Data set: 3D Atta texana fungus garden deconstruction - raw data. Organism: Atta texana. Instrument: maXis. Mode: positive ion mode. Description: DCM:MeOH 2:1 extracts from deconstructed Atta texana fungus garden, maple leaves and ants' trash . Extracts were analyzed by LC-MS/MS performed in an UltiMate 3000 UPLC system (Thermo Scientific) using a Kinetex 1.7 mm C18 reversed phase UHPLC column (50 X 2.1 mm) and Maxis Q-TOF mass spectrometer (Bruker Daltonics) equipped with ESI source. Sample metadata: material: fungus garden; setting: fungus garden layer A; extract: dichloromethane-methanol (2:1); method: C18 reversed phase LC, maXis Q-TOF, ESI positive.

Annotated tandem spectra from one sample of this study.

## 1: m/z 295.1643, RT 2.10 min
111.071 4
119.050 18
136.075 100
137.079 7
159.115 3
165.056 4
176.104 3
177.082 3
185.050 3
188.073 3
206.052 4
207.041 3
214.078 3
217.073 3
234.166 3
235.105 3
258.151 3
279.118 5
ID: C15H23N2O4+; most likely C15H22N2O4 as [M+H]+. No structure assigned. Confidence 0.96.
Assigned peaks: m/z 119.050 C8H7O+ | m/z 136.075 C8H10NO+

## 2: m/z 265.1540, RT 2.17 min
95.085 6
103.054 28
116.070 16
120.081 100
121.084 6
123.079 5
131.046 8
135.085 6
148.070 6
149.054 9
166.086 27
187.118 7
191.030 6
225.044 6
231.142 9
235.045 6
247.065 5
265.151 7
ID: C14H21N2O3+; most likely C14H20N2O3 as [M+H]+. No structure assigned. Confidence 0.95.
Assigned peaks: m/z 95.085 C7H11+ | m/z 103.054 C8H7+ | m/z 116.070 C5H10NO2+ | m/z 120.081 C8H10N+ | m/z 123.079 C8H11O+ | m/z 131.046 C4H7N2O3+ | m/z 166.086 C9H12NO2+

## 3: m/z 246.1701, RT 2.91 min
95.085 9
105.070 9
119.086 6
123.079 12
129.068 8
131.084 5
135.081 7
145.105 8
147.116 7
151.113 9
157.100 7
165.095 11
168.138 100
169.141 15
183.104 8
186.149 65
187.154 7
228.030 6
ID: The ion is C12H24NO4+. Confidence 0.99.
Assigned peaks: m/z 95.085 C7H11+ | m/z 105.070 C8H9+ | m/z 119.086 C9H11+ | m/z 135.081 C9H11O+ | m/z 147.116 C11H15+ | m/z 168.138 C10H18NO+ | m/z 186.149 C10H20NO2+

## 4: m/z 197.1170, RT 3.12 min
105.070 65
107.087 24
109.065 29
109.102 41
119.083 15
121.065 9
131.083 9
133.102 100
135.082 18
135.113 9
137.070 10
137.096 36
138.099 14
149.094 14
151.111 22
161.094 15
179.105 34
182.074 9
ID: The ion is C11H17O3+. May be an in-source fragment. Confidence 1.00.
Assigned peaks: m/z 105.070 C8H9+ | m/z 109.065 C7H9O+ | m/z 109.102 C8H13+ | m/z 121.065 C8H9O+ | m/z 133.102 C10H13+ | m/z 137.096 C9H13O+ | m/z 151.111 C10H15O+

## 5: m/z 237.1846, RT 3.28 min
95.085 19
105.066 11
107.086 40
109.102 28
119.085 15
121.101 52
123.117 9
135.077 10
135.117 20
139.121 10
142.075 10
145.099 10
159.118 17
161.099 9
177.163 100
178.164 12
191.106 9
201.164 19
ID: C15H25O2+; most likely C15H24O2 as [M+H]+. No structure assigned. Confidence 0.91.
Assigned peaks: m/z 95.085 C7H11+ | m/z 107.086 C8H11+ | m/z 109.102 C8H13+ | m/z 119.085 C9H11+ | m/z 121.101 C9H13+ | m/z 123.117 C9H15+ | m/z 135.117 C10H15+ | m/z 177.163 C13H21+ | m/z 201.164 C15H21+

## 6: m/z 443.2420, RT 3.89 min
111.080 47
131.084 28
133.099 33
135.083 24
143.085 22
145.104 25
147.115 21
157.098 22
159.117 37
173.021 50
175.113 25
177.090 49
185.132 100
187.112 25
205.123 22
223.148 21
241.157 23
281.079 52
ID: The ion is C26H35O6+. Confidence 0.94.
Assigned peaks: m/z 111.080 C7H11O+ | m/z 143.085 C11H11+ | m/z 159.117 C12H15+ | m/z 185.132 C14H17+ | m/z 187.112 C13H15O+ | m/z 205.123 C13H17O2+ | m/z 223.148 C17H19+

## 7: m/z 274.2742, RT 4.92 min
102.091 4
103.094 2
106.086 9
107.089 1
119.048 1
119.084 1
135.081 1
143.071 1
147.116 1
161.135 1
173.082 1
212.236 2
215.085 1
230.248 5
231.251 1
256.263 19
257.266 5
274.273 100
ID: The ion is C16H36NO2+. Confidence 1.00.
Assigned peaks: m/z 230.248 C14H32NO+ | m/z 256.263 C16H34NO+ | m/z 274.273 C16H36NO2+ precursor

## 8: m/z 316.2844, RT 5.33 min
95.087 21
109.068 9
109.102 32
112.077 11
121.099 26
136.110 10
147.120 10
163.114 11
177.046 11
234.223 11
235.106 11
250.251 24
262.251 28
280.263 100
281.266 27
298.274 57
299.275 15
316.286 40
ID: The ion is C18H38NO3+. Confidence 0.98.
Ranked candidates for C18H37NO3 [M+H]+: Prosopine, CC(O)CCCCCCCCCCC1CCC(O)C(CO)N1: 10% | none of these: 90%
Assigned peaks: m/z 109.102 C8H13+ | m/z 234.223 C16H28N+ | m/z 280.263 C18H34NO+ | m/z 298.274 C18H36NO2+ | m/z 316.286 C18H38NO3+ precursor

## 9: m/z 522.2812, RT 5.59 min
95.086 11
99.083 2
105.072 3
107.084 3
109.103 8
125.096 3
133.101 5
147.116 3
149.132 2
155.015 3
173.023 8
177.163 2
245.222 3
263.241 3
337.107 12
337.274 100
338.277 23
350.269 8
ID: The ion is C24H45NO9P+. Confidence 0.99.
Assigned peaks: m/z 95.086 C7H11+ | m/z 133.101 C10H13+ | m/z 337.274 C21H37O3+ | m/z 350.269 C21H36NO3+

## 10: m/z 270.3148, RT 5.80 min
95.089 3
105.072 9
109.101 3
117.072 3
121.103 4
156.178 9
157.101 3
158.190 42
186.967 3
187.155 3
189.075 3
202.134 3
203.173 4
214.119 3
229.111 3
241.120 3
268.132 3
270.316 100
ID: The ion is C18H40N+. Confidence 0.93.
Assigned peaks: m/z 158.190 C10H24N+ | m/z 270.316 C18H40N+ precursor

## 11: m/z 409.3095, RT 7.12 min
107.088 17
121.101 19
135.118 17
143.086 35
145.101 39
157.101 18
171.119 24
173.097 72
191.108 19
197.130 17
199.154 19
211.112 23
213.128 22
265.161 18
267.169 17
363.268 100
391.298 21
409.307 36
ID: The ion is C28H41O2+. Confidence 0.90.
Ranked candidates for C28H40O2 [M+H]+: Ganodermaside B, CC(C)C(C)C=CC(C)C1CC(O)C2=C3C=CC4=CC(=O)CCC4(C)C3CCC21C: 15% | CC(C)C(C)C=CC(C)C1CCC2=C3C=CC4=CC(=O)CCC4(C)C3(O)CCC21C: 4% | none of these: 81%
Assigned peaks: m/z 121.101 C9H13+ | m/z 143.086 C11H11+ | m/z 145.101 C11H13+ | m/z 157.101 C12H13+ | m/z 173.097 C12H13O+ | m/z 211.112 C15H15O+ | m/z 213.128 C15H17O+ | m/z 363.268 C26H35O+ | m/z 391.298 C28H39O+ | m/z 409.307 C28H41O2+ precursor

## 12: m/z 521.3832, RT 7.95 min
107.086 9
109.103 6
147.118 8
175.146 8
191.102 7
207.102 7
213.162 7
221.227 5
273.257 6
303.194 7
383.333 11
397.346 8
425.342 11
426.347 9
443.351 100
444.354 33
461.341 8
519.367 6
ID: The ion is C31H53O6+. Confidence 0.98.
Assigned peaks: m/z 107.086 C8H11+ | m/z 207.102 C12H15O3+ | m/z 221.227 C16H29+ | m/z 273.257 C20H33+ | m/z 303.194 C19H27O3+ | m/z 383.333 C27H43O+ | m/z 397.346 C28H45O+ | m/z 425.342 C29H45O2+ | m/z 443.351 C29H47O3+

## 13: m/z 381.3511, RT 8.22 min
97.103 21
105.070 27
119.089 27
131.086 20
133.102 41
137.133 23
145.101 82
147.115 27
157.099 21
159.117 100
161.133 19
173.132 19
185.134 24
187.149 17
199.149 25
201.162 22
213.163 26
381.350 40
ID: The ion is C28H45+. Confidence 0.97.
Assigned peaks: m/z 105.070 C8H9+ | m/z 131.086 C10H11+ | m/z 137.133 C10H17+ | m/z 145.101 C11H13+ | m/z 159.117 C12H15+ | m/z 161.133 C12H17+ | m/z 173.132 C13H17+ | m/z 187.149 C14H19+ | m/z 199.149 C15H19+ | m/z 213.163 C16H21+ | m/z 381.350 C28H45+ precursor

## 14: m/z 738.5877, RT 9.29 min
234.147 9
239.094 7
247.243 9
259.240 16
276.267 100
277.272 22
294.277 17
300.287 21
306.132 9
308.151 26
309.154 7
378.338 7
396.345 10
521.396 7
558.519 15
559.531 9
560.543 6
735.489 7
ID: The ion is C43H80NO8+. Class: Sphingolipids. Confidence 0.98.
Assigned peaks: m/z 247.243 C18H31+ | m/z 276.267 C19H34N+ | m/z 308.151 C16H22NO5+ | m/z 378.338 C24H44NO2+ | m/z 559.531 C34H71O5+ | m/z 560.543 C37H70NO2+

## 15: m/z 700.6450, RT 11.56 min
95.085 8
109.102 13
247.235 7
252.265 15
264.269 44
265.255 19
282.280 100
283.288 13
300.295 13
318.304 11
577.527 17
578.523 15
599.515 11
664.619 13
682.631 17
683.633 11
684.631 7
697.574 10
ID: The ion is C42H86NO6+. Confidence 0.99.
Assigned peaks: m/z 95.085 C7H11+ | m/z 109.102 C8H13+ | m/z 264.269 C18H34N+ | m/z 282.280 C18H36NO+ | m/z 682.631 C42H84NO5+
